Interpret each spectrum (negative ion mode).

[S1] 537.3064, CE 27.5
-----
59.0138 = 999 = C2H3O2-
60.0170 = 20
61.9882 = 32
88.9882 = 34
96.9602 = 21
171.1026 = 75 = C9H15O3-
211.1334 = 20
233.1548 = 27
249.1496 = 42 = C15H21O3-
447.0910 = 20
459.2741 = 132 = C27H39O6- loss of C2H6O3
460.2763 = 33
477.2854 = 132 = C27H41O7- loss of C2H4O2
-----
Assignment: Ion formula C29H45O9-; adduct and structure open.

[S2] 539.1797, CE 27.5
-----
59.0138 = 142 = C2H3O2-
71.0138 = 21
79.9574 = 60
80.9651 = 31
96.9602 = 914 = HO4S-
101.0245 = 22
103.0038 = 104 = C3H3O4-
164.9865 = 38
241.0023 = 31
453.1797 = 999 = C19H33O10S- loss of C3H2O3
454.1827 = 118
495.1902 = 471 = C21H35O11S- loss of CO2
496.1935 = 66
539.1796 = 643 = precursor
-----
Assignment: Ion C22H35O13S-, likely [M-H]- of C22H36O13S; structure open.

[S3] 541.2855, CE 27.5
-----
55.0189 = 27
57.0346 = 25
59.0138 = 581 = C2H3O2-
61.9883 = 55
71.0138 = 317 = C3H3O2-
72.9930 = 25
73.0295 = 71 = C3H5O2-
83.0139 = 52 = C4H3O2-
85.0296 = 120 = C4H5O2-
87.0091 = 28
89.0245 = 221 = C3H5O3-
95.0139 = 24
96.9601 = 121
97.0295 = 28
99.0089 = 60 = C4H3O3-
101.0245 = 318 = C4H5O3-
113.0246 = 122 = C5H5O3-
119.0352 = 95 = C4H7O4-
125.0244 = 20
143.0352 = 44 = C6H7O4-
161.0457 = 38
179.0562 = 48 = C6H11O6-
185.0458 = 30
319.2119 = 81 = C16H31O6-
481.2651 = 999 = C22H41O11- loss of C2H4O2
482.2684 = 167
-----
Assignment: Ion C24H45O13-, likely [M+CH3COO]- of C22H42O11; structure open.

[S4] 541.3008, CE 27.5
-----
59.0138 = 999 = C2H3O2-
61.9883 = 39
71.0139 = 40 = C3H3O2-
79.9574 = 35
85.0296 = 22
95.9524 = 44
96.9603 = 113
101.0246 = 27
-----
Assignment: Ion C28H45O10-, likely [M-H]- of C28H46O10; structure open.

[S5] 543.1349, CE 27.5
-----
83.0139 = 227 = C4H3O2-
93.0347 = 184 = C6H5O-
99.0090 = 97 = C4H3O3-
115.0038 = 141 = C4H3O4-
119.0504 = 134 = C8H7O-
133.0661 = 966 = C9H9O-
139.0038 = 80
145.0297 = 149 = C9H5O2-
147.0454 = 137 = C9H7O2-
149.0608 = 138 = C9H9O2-
173.0606 = 69 = C11H9O2-
177.0558 = 464 = C10H9O3-
187.0403 = 82 = C11H7O3-
187.0764 = 76 = C12H11O2-
189.0557 = 67 = C11H9O3-
193.0502 = 71 = C10H9O4-
215.0714 = 157 = C13H11O3-
217.0507 = 198 = C12H9O4-
221.0455 = 999 = C11H9O5-
222.0493 = 81
261.0401 = 373 = C13H9O6-
275.0556 = 101 = C14H11O6-
303.0510 = 405 = C15H11O7-
321.0615 = 530 = C15H13O8-
365.0872 = 76 = C17H17O9- loss of C6H10O6
383.0984 = 437 = C17H19O10- loss of C6H8O5
384.1013 = 66
465.1039 = 461 = C21H21O12- loss of C2H6O3
-----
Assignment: Ion C23H27O15-, likely [M+CH3COO]- of C21H24O13; structure open.

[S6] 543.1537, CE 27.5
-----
59.0138 = 22
79.9574 = 69
96.9602 = 999 = HO4S-
328.0952 = 51
343.1184 = 48 = C19H19O6-
358.1421 = 83
543.1514 = 470 = precursor
-----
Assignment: C24H31O12S- fits the precursor and fragments; [M-H]- of C24H32O12S. Structure not assigned.

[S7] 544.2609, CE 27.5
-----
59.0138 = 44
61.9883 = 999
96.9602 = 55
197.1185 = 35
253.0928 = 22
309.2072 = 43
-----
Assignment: Not annotated.

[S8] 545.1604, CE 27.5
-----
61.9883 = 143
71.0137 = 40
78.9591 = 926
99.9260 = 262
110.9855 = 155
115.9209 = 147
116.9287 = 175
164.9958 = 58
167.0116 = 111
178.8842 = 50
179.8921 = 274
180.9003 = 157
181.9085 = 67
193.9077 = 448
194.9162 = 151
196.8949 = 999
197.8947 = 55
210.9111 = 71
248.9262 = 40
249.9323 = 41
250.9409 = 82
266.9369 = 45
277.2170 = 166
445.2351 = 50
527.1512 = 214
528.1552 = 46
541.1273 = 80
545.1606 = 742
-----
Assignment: Not annotated.

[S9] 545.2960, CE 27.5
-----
59.0138 = 165 = C2H3O2-
61.9883 = 44
71.0138 = 65 = C3H3O2-
85.0295 = 23
89.0245 = 56 = C3H5O3-
96.9602 = 43
101.0245 = 68 = C4H5O3-
113.0247 = 33
161.0458 = 25
165.1284 = 28
167.1442 = 20
181.1234 = 25
195.1394 = 21
211.1337 = 29
221.1549 = 21
247.2068 = 33
253.0927 = 214 = C9H17O8-
273.1859 = 28
291.1964 = 328 = C18H27O3-
292.2001 = 42
309.2070 = 999 = C18H29O4-
310.2105 = 128
545.2985 = 152 = precursor
-----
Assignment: Ion formula C27H45O11-; adduct and structure open.

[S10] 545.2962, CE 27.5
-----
59.0138 = 136 = C2H3O2-
61.9883 = 191
71.0138 = 101 = C3H3O2-
85.0296 = 30
89.0245 = 85 = C3H5O3-
96.9603 = 34
101.0245 = 105 = C4H5O3-
113.0247 = 55 = C5H5O3-
119.0352 = 23
161.0459 = 43 = C6H9O5-
165.1286 = 26
181.1234 = 23
211.1339 = 30
221.1546 = 21
247.2063 = 38
253.0927 = 349 = C9H17O8-
254.0962 = 20
273.1858 = 27
291.1964 = 337 = C18H27O3-
292.2003 = 38
309.2070 = 999 = C18H29O4-
310.2105 = 128
545.2970 = 168 = precursor
-----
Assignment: Ion formula C27H45O11-; adduct and structure open.

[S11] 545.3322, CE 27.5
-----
59.0138 = 999 = C2H3O2-
61.9883 = 54
71.0138 = 193 = C3H3O2-
73.0295 = 54 = C3H5O2-
83.0139 = 38
85.0296 = 104 = C4H5O2-
89.0244 = 30
96.9602 = 97
99.0089 = 32
101.0246 = 122 = C4H5O3-
113.0246 = 88 = C5H5O3-
143.0350 = 20
161.0458 = 45 = C6H9O5-
253.0927 = 20
309.2072 = 48 = C18H29O4-
341.2699 = 35
467.3015 = 60 = C26H43O7- loss of C2H6O3
485.3116 = 217 = C26H45O8- loss of C2H4O2
486.3161 = 38
503.3224 = 241 = C26H47O9- loss of C2H2O
504.3247 = 38
-----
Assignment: Ion formula C28H49O10-; adduct and structure open.

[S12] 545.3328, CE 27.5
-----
59.0138 = 999 = C2H3O2-
61.9883 = 34
71.0139 = 156 = C3H3O2-
73.0295 = 43 = C3H5O2-
83.0139 = 29
85.0296 = 89 = C4H5O2-
89.0246 = 32
96.9602 = 25
99.0090 = 22
101.0246 = 88 = C4H5O3-
113.0246 = 91 = C5H5O3-
161.0457 = 48 = C6H9O5-
341.2700 = 20
467.3013 = 38
485.3119 = 204 = C26H45O8- loss of C2H4O2
486.3150 = 36
503.3224 = 178 = C26H47O9- loss of C2H2O
504.3254 = 32
-----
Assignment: Ion formula C28H49O10-; adduct and structure open.

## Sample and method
Species named by the depositors: Pithecellobium dulce
Instrument: Q Exactive
Data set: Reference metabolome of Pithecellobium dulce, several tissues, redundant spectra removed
